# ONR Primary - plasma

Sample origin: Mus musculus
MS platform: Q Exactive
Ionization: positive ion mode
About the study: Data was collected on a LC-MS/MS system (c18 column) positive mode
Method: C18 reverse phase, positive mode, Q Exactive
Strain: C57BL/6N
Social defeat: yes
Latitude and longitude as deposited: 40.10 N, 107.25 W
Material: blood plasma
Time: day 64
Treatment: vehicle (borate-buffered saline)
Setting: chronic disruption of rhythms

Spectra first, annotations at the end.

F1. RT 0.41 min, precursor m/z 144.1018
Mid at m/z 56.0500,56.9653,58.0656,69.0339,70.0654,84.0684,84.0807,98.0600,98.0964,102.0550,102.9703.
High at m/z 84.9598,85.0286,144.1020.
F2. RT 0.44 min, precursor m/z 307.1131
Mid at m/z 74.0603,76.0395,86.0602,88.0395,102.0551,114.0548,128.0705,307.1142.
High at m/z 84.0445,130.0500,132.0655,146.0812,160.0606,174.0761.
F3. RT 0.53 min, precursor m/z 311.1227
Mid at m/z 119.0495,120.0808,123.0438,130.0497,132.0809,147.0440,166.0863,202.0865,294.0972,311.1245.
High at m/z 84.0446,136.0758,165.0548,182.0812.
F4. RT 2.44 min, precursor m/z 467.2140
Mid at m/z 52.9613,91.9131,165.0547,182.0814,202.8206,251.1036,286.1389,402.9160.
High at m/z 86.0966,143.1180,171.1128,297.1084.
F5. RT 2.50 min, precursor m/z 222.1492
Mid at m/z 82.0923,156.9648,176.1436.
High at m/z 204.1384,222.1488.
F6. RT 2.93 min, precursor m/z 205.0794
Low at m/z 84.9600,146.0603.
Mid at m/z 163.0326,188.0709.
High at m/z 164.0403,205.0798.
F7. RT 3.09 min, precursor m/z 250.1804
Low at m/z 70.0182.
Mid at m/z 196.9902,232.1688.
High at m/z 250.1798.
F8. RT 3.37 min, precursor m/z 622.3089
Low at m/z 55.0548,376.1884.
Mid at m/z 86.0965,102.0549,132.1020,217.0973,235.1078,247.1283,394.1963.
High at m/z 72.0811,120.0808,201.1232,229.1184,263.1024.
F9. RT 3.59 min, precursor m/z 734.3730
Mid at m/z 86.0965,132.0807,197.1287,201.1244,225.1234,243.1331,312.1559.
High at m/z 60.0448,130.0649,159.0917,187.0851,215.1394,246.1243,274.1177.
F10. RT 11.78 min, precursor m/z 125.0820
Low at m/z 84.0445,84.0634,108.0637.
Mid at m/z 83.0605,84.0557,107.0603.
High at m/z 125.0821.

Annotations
F1 (144.1018): Composition C7H14NO2+; not identified further.
Assigned peaks: 56.0500 C3H6N+ (loss of C4H8O2); 58.0656 C3H8N+ (loss of C4H6O2); 69.0339 C4H5O+ (loss of C3H9NO); 70.0654 C4H8N+ (loss of C3H6O2); 84.0807 C5H10N+ (loss of C2H4O2); 85.0286 C4H5O2+ (loss of C3H9N); 98.0600 C5H8NO+ (loss of C2H6O); 98.0964 C6H12N+ (loss of CH2O2); 102.0550 C4H8NO2+ (loss of C3H6); 144.1020 precursor
F2 (307.1131): Ion C11H19N2O8+, likely [M+H]+ of C11H18N2O8; structure open. Class: Carboxylic acids and derivatives.
Chance of each structure for C11H18N2O8 [M+H]+: CC(C(=O)O)N(CCN(CC(=O)O)CC(=O)O)CC(=O)O: 14%; COC(=O)CN(CCN(CC(=O)O)CC(=O)O)CC(=O)O (in silico): 4%; CC(CN(CC(=O)O)CC(=O)O)N(CC(=O)O)CC(=O)O: 3%; none of these: 79%
Assigned peaks: 74.0603 C3H8NO+; 76.0395 C2H6NO2+; 84.0445 C4H6NO+; 86.0602 C4H8NO+; 88.0395 C3H6NO2+; 102.0551 C4H8NO2+; 114.0548 C5H8NO2+; 128.0705 C6H10NO2+; 130.0500 C5H8NO3+; 132.0655 C5H10NO3+; 146.0812 C6H12NO3+; 160.0606 C6H10NO4+; 174.0761 C7H12NO4+; 307.1142 precursor
F3 (311.1227): Putatively Glutamyltyrosine (C14H18N2O6, [M+H]+): C(=O)(O)C(Cc1ccc(O)cc1)NC(=O)CCC(N)C(=O)O. Class: Organic acids and derivatives / Carboxylic acids and derivatives.
Assigned peaks: 84.0446 C4H6NO+; 119.0495 C8H7O+; 123.0438 C7H7O2+; 130.0497 C5H8NO3+ (*C(=O)CCC(N)C(=O)O); 136.0758 C8H10NO+ tyrosine immonium; 147.0440 C9H7O2+; 165.0548 C9H9O3+ (*C(Cc1ccc(O)cc1)C(=O)O); 182.0812 C9H12NO3+ (*NC(Cc1ccc(O)cc1)C(=O)O); 202.0865 C12H12NO2+; 294.0972 C14H16NO6+ (loss of NH3); 311.1245 precursor
F4 (467.2140): Ion C21H31N4O8+, likely [M+H]+ of C21H30N4O8; structure open. Class: Polypeptides. Estimated probability 0.99.
Assigned peaks: 86.0966 C5H12N+; 143.1180 C7H15N2O+; 165.0547 C9H9O3+; 171.1128 C8H15N2O2+; 182.0814 C9H12NO3+; 251.1036 C12H15N2O4+; 286.1389 C12H20N3O5+; 297.1084 C13H17N2O6+
F5 (222.1492): Composition C13H20NO2+; not identified further.
Assigned peaks: 176.1436 C12H18N+ (loss of CH2O2); 204.1384 C13H18NO+ (loss of H2O); 222.1488 precursor
F6 (205.0794): Ion C11H13N2S+, likely [M+H]+ of C11H12N2S; structure open. Estimated probability 0.86.
Chance of each structure for C11H12N2S [M+H]+: 1-methyl-2-prop-2-enylsulfanylbenzimidazole, C=CCSc1nc2ccccc2n1C: 7%; 6-methyl-2-prop-2-enylsulfanyl-1H-benzimidazole, C=CCSc1nc2ccc(C)cc2[nH]1: 5%; 6-methyl-3-prop-2-enyl-1,3-benzothiazol-2-imine, C=CCn1c(=N)sc2cc(C)ccc21: 3%; none of these: 85%
Assigned peaks: 163.0326 C8H7N2S+ (loss of C3H6); 164.0403 C8H8N2S+•; 205.0798 precursor
F7 (250.1804): Composition C15H24NO2+; not identified further. Estimated probability 0.97.
Assigned peaks: 232.1688 C15H22NO+ (loss of H2O); 250.1798 precursor
F8 (622.3089): Ion C29H44N5O10+, likely [M+H]+ of C29H43N5O10; structure open. Class: Carboxylic acids and derivatives.
Assigned peaks: 55.0548 C4H7+; 72.0811 C4H10N+; 86.0965 C5H12N+; 102.0549 C4H8NO2+; 120.0808 C8H10N+; 132.1020 C6H14NO2+; 201.1232 C9H17N2O3+; 217.0973 C12H13N2O2+; 229.1184 C10H17N2O4+; 235.1078 C12H15N2O3+; 247.1283 C10H19N2O5+; 263.1024 C13H15N2O4+; 394.1963 C19H28N3O6+
F9 (734.3730): Ion C34H52N7O11+, likely [M+H]+ of C34H51N7O11; structure open. Class: Polypeptides.
Assigned peaks: 60.0448 C2H6NO+; 86.0965 C5H12N+; 130.0649 C9H8N+; 132.0807 C9H10N+; 159.0917 C10H11N2+; 187.0851 C9H9N5+•; 197.1287 C10H17N2O2+; 201.1244 C9H17N2O3+; 215.1394 C10H19N2O3+; 225.1234 C11H17N2O3+; 246.1243 C13H16N3O2+
F10 (125.0820): Composition C5H9N4+; not identified further.
Assigned peaks: 83.0605 C4H7N2+ (loss of CH2N2); 84.0557 C3H6N3+ (loss of C2H3N); 125.0821 precursor
